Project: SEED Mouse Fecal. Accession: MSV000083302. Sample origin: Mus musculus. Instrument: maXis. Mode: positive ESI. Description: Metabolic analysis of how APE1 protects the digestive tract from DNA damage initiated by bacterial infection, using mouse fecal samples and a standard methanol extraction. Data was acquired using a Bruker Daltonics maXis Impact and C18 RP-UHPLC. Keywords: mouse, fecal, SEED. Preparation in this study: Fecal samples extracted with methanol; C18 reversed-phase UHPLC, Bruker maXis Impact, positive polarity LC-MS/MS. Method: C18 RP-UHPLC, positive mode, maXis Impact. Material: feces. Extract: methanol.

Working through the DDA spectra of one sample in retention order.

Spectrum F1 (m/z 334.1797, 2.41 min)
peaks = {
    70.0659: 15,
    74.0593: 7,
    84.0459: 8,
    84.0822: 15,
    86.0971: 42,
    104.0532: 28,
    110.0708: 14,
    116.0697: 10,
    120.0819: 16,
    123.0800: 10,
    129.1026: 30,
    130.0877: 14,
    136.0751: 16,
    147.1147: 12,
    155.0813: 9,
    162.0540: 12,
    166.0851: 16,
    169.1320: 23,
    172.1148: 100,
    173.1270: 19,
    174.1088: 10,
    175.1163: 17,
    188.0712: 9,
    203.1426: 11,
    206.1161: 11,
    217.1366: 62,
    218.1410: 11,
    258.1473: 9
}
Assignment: C14H28N3O4S+; most likely C14H27N3O4S as [M+H]+. No structure assigned. (p = 0.95)

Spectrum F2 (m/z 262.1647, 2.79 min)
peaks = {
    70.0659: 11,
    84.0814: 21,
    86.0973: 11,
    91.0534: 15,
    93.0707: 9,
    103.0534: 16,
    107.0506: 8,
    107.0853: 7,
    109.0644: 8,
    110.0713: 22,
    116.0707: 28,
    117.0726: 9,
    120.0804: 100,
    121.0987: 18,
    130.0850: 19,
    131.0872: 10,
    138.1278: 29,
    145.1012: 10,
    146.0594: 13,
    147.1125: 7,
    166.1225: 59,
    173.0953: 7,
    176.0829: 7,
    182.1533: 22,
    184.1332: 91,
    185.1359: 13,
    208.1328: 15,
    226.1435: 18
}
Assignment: Fragments: 184.1332 C10H18NO2+, 166.1225 C10H16NO+, 138.1278 C9H16N+, 120.0804 C8H10N+. C12H24NO5+; most likely C12H23NO5 as [M+H]+. No structure assigned. (p = 0.96)

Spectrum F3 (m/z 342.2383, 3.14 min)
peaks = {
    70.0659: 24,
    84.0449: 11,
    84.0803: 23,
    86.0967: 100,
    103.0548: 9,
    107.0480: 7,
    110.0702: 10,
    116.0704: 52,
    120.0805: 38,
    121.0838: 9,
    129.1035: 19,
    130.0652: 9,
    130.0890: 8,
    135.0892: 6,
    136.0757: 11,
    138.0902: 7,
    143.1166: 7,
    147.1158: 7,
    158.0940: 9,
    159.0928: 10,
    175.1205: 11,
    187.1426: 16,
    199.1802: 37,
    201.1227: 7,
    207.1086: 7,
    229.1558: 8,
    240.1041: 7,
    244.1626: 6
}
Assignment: C17H32N3O4+; most likely C17H31N3O4 as [M+H]+. No structure assigned. (p = 0.95)

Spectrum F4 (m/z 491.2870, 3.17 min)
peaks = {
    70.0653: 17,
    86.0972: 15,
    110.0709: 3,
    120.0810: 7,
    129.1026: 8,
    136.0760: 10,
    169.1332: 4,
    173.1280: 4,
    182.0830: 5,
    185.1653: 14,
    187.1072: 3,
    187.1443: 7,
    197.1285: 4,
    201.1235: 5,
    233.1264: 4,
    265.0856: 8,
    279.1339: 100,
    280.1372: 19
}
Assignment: C25H39N4O6+; most likely C25H38N4O6 as [M+H]+. No structure assigned. (p = 0.97)

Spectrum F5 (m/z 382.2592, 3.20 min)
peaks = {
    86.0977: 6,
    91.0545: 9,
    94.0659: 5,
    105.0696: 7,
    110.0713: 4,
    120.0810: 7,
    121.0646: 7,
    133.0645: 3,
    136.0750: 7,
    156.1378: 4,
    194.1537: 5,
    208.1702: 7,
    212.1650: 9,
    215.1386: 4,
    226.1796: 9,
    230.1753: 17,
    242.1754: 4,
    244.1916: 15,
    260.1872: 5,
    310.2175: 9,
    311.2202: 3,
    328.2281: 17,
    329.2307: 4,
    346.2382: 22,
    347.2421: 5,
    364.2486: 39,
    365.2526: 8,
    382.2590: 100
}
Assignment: C21H36NO5+; most likely C21H35NO5 as [M+H]+. No structure assigned. (p = 0.95)

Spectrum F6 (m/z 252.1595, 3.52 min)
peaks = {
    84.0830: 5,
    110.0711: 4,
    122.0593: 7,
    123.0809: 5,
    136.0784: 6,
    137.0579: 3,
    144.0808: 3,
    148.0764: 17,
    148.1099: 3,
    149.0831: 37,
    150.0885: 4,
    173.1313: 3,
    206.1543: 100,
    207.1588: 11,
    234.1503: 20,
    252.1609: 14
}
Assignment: C14H22NO3+; most likely C14H21NO3 as [M+H]+. No structure assigned. (p = 0.95)

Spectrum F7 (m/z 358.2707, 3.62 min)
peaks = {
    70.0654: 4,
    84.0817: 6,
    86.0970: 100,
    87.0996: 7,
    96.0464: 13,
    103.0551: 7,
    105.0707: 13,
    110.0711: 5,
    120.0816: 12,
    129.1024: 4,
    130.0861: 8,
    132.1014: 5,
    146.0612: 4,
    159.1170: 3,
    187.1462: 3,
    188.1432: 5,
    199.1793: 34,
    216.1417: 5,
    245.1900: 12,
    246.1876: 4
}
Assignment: Main product ions: 199.1793 C11H23N2O+, 86.0970 C5H12N+. C18H36N3O4+; most likely C18H35N3O4 as [M+H]+. No structure assigned. (p = 0.95)

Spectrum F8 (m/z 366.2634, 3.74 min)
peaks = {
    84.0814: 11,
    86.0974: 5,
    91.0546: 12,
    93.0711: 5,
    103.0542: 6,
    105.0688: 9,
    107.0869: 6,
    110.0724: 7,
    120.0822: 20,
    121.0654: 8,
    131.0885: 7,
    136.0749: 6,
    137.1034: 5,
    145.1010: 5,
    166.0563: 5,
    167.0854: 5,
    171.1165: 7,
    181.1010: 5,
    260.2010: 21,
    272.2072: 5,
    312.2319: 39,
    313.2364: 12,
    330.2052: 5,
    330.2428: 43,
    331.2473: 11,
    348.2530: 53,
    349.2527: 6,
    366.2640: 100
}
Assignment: C21H36NO4+; most likely C21H35NO4 as [M+H]+. No structure assigned. (p = 0.82).
Candidates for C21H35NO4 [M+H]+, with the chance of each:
- CC(C)CCCC(O)C=CC1CCCC(=O)N1CC=CCCCC(=O)O 6%
- O=C(O)CCCC=CCC1C2CCC(O2)C1NCC(O)C1CCCCC1 6%
- something else 88%
